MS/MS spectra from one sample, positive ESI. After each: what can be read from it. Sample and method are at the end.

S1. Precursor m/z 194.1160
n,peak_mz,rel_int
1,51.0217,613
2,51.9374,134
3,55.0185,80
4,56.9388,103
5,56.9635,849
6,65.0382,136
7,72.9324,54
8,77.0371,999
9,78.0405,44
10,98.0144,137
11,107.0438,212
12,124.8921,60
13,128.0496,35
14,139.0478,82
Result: Peaks explained: 77.0371 C6H5+, 65.0382 C5H5+, 55.0185 C3H3O+, 51.0217 C4H3+. The ion is C11H16NO2+. Confidence 1.00. RT 0.2 min.

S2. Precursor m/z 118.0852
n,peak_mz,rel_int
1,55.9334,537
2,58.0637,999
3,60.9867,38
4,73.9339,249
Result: The ion is C5H12NO2+. Confidence 0.93. RT 0.3 min.

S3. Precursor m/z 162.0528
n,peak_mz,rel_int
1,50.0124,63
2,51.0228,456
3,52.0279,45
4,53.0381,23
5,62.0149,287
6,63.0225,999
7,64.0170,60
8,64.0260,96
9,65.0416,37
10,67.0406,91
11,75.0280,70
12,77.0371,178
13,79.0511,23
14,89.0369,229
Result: The ion is C9H8NO2+. Confidence 0.99. RT 0.4 min.

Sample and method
Species: Antarctic bacteria
Acquired on: Agilent QTOF
Medium: ISP4
Project: Genomic and metabolomic analysis of Antarctic bacteria revealed culture and elicitation conditions for the production of antimicrobial compounds
Tags: Metabolome, Antarctic, Bacteria
